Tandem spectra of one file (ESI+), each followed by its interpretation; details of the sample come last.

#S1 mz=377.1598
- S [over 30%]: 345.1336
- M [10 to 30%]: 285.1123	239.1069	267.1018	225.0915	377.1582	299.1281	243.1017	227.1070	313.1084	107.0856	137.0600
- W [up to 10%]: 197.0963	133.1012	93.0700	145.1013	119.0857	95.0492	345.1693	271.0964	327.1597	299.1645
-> Composition C20H25O7+; not identified further. Confidence 0.98. Elutes at 9.3 min.
Assigned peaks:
- 93.0700: C7H9+
- 95.0492: C6H7O+
- 107.0856: C8H11+
- 119.0857: C9H11+
- 133.1012: C10H13+
- 137.0600: C8H9O2+
- 145.1013: C11H13+
- 197.0963: C14H13O+ (C6H12O6 lost)
- 225.0915: C15H13O2+ (C5H12O5 lost)
- 227.1070: C15H15O2+ (C5H10O5 lost)
- 239.1069: C16H15O2+ (C4H10O5 lost)
- 243.1017: C15H15O3+ (C5H10O4 lost)
- 267.1018: C17H15O3+ (C3H10O4 lost)
- 271.0964: C16H15O4+ (C4H10O3 lost)
- 285.1123: C17H17O4+ (C3H8O3 lost)
- 299.1281: C18H19O4+ (C2H6O3 lost)
- 299.1645: C19H23O3+ (CH2O4 lost)
- 345.1336: C19H21O6+ (CH4O lost)
- 377.1582: precursor

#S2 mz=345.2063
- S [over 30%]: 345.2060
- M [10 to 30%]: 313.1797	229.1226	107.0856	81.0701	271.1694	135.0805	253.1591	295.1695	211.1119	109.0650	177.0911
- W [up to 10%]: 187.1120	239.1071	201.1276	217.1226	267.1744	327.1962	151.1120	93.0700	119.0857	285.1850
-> Composition C21H29O4+; not identified further. Confidence 1.00. Elutes at 9.3 min.
Assigned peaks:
- 81.0701: C6H9+
- 93.0700: C7H9+
- 107.0856: C8H11+
- 109.0650: C7H9O+
- 119.0857: C9H11+
- 135.0805: C9H11O+
- 151.1120: C10H15O+ (C11H14O3 lost)
- 177.0911: C11H13O2+ (C10H16O2 lost)
- 187.1120: C13H15O+ (C8H14O3 lost)
- 201.1276: C14H17O+ (C7H12O3 lost)
- 211.1119: C15H15O+ (C6H14O3 lost)
- 217.1226: C14H17O2+ (C7H12O2 lost)
- 229.1226: C15H17O2+ (C6H12O2 lost)
- 253.1591: C18H21O+ (C3H8O3 lost)
- 267.1744: C19H23O+ (C2H6O3 lost)
- 271.1694: C18H23O2+ (C3H6O2 lost)
- 285.1850: C19H25O2+ (C2H4O2 lost)
- 295.1695: C20H23O2+ (CH6O2 lost)
- 313.1797: C20H25O3+ (CH4O lost)
- 327.1962: C21H27O3+ (H2O lost)
- 345.2060: precursor

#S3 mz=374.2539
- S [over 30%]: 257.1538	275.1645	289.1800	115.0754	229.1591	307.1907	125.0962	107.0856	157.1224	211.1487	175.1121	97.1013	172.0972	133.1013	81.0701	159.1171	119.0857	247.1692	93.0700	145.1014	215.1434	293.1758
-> Composition C19H36NO6+; not identified further. Confidence 0.99. Elutes at 9.3 min.
Assigned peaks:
- 81.0701: C6H9+
- 93.0700: C7H9+
- 97.1013: C7H13+
- 107.0856: C8H11+
- 115.0754: C6H11O2+
- 119.0857: C9H11+
- 125.0962: C8H13O+
- 133.1013: C10H13+
- 145.1014: C11H13+
- 157.1224: C9H17O2+
- 159.1171: C12H15+
- 172.0972: C8H14NO3+
- 175.1121: C12H15O+ (C7H21NO5 lost)
- 211.1487: C16H19+ (C3H17NO6 lost)
- 229.1591: C16H21O+ (C3H15NO5 lost)
- 247.1692: C16H23O2+ (C3H13NO4 lost)
- 257.1538: C17H21O2+ (C2H15NO4 lost)
- 275.1645: C17H23O3+ (C2H13NO3 lost)
- 289.1800: C18H25O3+ (CH11NO3 lost)
- 293.1758: C17H25O4+ (C2H11NO2 lost)
- 307.1907: C18H27O4+ (CH9NO2 lost)

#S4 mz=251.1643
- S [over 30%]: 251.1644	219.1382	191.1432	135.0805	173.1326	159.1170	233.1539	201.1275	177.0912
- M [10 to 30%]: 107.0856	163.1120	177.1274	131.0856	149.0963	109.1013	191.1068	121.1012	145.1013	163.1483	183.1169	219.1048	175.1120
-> Ion C15H23O3+, likely [M+H]+ of C15H22O3; structure open. Confidence 0.97. Elutes at 9.3 min.
Assigned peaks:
- 107.0856: C8H11+ (C7H12O3 lost)
- 109.1013: C8H13+ (C7H10O3 lost)
- 121.1012: C9H13+ (C6H10O3 lost)
- 131.0856: C10H11+ (C5H12O3 lost)
- 135.0805: C9H11O+ (C6H12O2 lost)
- 145.1013: C11H13+ (C4H10O3 lost)
- 149.0963: C10H13O+ (C5H10O2 lost)
- 159.1170: C12H15+ (C3H8O3 lost)
- 163.1120: C11H15O+ (C4H8O2 lost)
- 163.1483: C12H19+ (C3H4O3 lost)
- 173.1326: C13H17+ (C2H6O3 lost)
- 175.1120: C12H15O+ (C3H8O2 lost)
- 177.0912: C11H13O2+ (C4H10O lost)
- 177.1274: C12H17O+ (C3H6O2 lost)
- 183.1169: C14H15+ (CH8O3 lost)
- 191.1068: C12H15O2+ (C3H8O lost)
- 191.1432: C13H19O+ (C2H4O2 lost)
- 201.1275: C14H17O+ (CH6O2 lost)
- 219.1382: C14H19O2+ (CH4O lost)
- 233.1539: C15H21O2+ (H2O lost)
- 251.1644: precursor

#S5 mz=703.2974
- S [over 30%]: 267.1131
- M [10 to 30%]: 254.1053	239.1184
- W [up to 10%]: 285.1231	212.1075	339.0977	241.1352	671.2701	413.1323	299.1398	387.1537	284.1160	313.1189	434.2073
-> Unknown. Elutes at 9.3 min.

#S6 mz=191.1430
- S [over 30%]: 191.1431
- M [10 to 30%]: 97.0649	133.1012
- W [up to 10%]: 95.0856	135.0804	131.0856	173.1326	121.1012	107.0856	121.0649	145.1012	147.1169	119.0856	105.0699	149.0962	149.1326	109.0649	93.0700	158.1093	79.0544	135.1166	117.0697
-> Composition C13H19O+; not identified further. Confidence 1.00. Elutes at 9.3 min.
Assigned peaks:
- 93.0700: C7H9+ (C6H10O lost)
- 95.0856: C7H11+ (C6H8O lost)
- 97.0649: C6H9O+ (C7H10 lost)
- 105.0699: C8H9+ (C5H10O lost)
- 107.0856: C8H11+ (C5H8O lost)
- 109.0649: C7H9O+ (C6H10 lost)
- 119.0856: C9H11+ (C4H8O lost)
- 121.0649: C8H9O+ (C5H10 lost)
- 121.1012: C9H13+ (C4H6O lost)
- 131.0856: C10H11+ (C3H8O lost)
- 133.1012: C10H13+ (C3H6O lost)
- 135.0804: C9H11O+ (C4H8 lost)
- 145.1012: C11H13+ (C2H6O lost)
- 147.1169: C11H15+ (C2H4O lost)
- 149.0962: C10H13O+ (C3H6 lost)
- 149.1326: C11H17+ (C2H2O lost)
- 173.1326: C13H17+ (H2O lost)
- 191.1431: precursor

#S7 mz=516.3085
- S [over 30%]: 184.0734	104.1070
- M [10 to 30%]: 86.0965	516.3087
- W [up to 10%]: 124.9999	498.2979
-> LPC 18:4, C26H46NO7P, [M+H]+; lysophosphatidylcholine by its class-specific fragments. Double-bond position and branching are not determined. Elutes at 9.3 min.
Assigned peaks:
- 86.0965: C5H12N+
- 104.1070: C5H14NO+
- 124.9999: C2H6O4P+
- 184.0734: C5H15NO4P+
- 498.2979: C26H45NO6P+ (H2O lost)
- 516.3087: precursor

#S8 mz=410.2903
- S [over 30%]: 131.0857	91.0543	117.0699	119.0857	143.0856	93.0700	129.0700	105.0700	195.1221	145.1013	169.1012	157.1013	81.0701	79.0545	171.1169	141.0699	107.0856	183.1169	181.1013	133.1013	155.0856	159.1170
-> Ion C23H40NO5+, likely [M+NH4]+ of C23H36O5; structure open. Confidence 0.95. Elutes at 9.3 min.
Assigned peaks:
- 79.0545: C6H7+
- 81.0701: C6H9+
- 91.0543: C7H7+
- 93.0700: C7H9+
- 105.0700: C8H9+
- 107.0856: C8H11+
- 117.0699: C9H9+
- 119.0857: C9H11+
- 129.0700: C10H9+
- 131.0857: C10H11+
- 133.1013: C10H13+
- 141.0699: C11H9+
- 143.0856: C11H11+
- 145.1013: C11H13+
- 155.0856: C12H11+
- 157.1013: C12H13+
- 159.1170: C12H15+
- 169.1012: C13H13+
- 171.1169: C13H15+
- 181.1013: C14H13+
- 183.1169: C14H15+
- 195.1221: C8H19O5+

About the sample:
Source given for the study: Ocean Environmental Samples
Mass spectrometer: Q Exactive
Method: Q Exactive
Study: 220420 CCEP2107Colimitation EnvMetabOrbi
